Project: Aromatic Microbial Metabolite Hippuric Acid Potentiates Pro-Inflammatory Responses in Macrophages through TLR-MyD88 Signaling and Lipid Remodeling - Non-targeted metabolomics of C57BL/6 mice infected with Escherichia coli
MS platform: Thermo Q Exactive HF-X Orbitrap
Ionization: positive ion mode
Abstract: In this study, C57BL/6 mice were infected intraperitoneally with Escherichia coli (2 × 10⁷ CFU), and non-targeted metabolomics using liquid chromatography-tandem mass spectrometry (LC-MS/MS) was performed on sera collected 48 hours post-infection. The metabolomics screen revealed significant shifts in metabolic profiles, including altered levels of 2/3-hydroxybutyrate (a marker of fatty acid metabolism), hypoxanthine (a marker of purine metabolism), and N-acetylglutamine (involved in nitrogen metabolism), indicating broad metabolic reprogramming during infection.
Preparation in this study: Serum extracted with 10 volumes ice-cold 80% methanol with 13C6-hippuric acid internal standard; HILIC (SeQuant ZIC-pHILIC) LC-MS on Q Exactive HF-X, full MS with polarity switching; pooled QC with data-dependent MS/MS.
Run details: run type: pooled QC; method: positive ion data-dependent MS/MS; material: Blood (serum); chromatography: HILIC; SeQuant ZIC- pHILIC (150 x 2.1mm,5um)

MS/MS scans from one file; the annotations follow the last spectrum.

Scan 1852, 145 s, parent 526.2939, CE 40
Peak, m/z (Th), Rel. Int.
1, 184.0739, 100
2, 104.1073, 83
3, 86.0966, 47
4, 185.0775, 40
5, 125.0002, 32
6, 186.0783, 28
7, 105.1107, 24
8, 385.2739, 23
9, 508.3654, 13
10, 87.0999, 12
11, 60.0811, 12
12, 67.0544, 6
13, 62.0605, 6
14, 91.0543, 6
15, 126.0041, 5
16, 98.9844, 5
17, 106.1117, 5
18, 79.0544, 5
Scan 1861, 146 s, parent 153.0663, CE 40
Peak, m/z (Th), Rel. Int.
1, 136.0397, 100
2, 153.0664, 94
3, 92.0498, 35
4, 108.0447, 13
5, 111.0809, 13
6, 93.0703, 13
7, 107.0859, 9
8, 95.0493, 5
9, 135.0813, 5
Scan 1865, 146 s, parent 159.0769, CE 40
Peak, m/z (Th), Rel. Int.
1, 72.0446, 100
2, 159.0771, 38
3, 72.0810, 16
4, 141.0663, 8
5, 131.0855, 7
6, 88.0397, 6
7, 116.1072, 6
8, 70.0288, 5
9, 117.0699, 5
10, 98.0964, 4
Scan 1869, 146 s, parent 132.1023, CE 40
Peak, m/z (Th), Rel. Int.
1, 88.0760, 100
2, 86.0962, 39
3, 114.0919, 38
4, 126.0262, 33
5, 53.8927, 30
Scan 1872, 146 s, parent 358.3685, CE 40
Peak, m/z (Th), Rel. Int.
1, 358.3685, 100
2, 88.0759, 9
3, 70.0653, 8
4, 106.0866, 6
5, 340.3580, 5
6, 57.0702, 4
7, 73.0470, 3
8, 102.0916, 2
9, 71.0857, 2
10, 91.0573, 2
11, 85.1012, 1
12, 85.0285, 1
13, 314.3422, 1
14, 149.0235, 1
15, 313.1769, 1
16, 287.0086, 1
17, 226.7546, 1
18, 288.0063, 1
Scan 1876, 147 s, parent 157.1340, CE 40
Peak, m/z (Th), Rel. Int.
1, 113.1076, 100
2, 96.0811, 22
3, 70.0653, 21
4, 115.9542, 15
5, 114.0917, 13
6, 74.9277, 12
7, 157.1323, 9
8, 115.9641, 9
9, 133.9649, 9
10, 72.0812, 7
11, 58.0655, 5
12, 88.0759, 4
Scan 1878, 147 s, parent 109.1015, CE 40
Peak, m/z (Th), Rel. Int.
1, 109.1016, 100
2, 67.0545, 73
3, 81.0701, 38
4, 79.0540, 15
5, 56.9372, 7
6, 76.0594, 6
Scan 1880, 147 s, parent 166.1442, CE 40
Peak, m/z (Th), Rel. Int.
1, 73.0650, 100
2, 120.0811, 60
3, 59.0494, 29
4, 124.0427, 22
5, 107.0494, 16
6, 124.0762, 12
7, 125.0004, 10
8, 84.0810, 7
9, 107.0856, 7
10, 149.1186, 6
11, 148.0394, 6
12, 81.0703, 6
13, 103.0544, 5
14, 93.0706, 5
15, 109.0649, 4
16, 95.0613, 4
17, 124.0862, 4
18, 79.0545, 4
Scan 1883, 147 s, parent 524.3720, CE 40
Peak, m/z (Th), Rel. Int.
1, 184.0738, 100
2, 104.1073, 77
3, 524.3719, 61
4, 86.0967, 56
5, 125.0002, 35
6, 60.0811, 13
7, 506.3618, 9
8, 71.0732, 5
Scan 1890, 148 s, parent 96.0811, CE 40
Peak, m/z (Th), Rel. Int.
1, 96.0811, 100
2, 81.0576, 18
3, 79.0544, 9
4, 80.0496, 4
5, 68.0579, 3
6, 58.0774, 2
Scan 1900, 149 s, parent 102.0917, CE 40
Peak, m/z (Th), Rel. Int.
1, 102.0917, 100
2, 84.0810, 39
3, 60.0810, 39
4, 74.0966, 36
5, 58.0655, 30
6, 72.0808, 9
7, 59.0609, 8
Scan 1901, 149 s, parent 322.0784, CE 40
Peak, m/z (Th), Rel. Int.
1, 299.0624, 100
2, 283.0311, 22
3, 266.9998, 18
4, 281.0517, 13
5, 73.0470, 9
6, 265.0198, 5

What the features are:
1852 (526.2939): Ion formula C27H45NO7P+; adduct and structure open. Likely class: Glycerophospholipids.
1861 (153.0663): C7H9N2O2+; most likely C7H8N2O2 as [M+H]+. No structure assigned.
Structure candidates for C7H8N2O2 [M+H]+, most likely first: 26% N1-Methyl-4-pyridone-3-carboxamide, Cn1ccc(=O)c(C(N)=O)c1 | 9% 5-methyl-4-oxo-3H-pyridine-3-carboxamide, CC1=CN=CC(C(N)=O)C1=O | 4% 3-Amino-4-hydroxybenzamide, NC(=O)c1ccc(O)c(N)c1 | 3% 6-methyl-4-oxo-1H-pyridine-3-carboxamide, Cc1cc(=O)c(C(N)=O)c[nH]1 | 3% 5-amino-2-hydroxybenzamide, NC(=O)c1cc(N)ccc1O | 55% something else
1865 (159.0769): Ion formula C6H11N2O3+; adduct and structure open.
1869 (132.1023): C6H14NO2+; most likely C6H13NO2 as [M+H]+. No structure assigned.
Structure candidates for C6H13NO2 [M+H]+, most likely first: 17% 4-(2-Hydroxyethyl)morpholine, OCCN1CCOCC1 | 83% something else
1872 (358.3685): Level 3: related to the [M+H]+ ion of Lauryldiethanolamine, CCCCCCCCCCCCN(CCO)CCO, with +C6H12 (+84.0939 Da). 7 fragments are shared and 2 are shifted. So [M+H]+ of C22H47NO2. Reads as C6H12 more (longer chain). The scaffold is a hypothesis.
1876 (157.1340): Fragment formulas: 113.1076 C6H13N2+, 96.0811 C6H10N+. Ion formula C8H17N2O+; adduct and structure open.
1878 (109.1015): Ion formula C8H13+; adduct and structure open. May be an in-source fragment.
1880 (166.1442): C7H20NO3+; most likely C7H16O3 as [M+NH4]+. No structure assigned.
1883 (524.3720): [M+H]+ of LPC 18:0, C26H54NO7P (rule-based lipid annotation).
1890 (96.0811): Ion formula C6H10N+; adduct and structure open.
1900 (102.0917): Ion formula C5H12NO+; adduct and structure open.
1901 (322.0784): No confident match or formula.
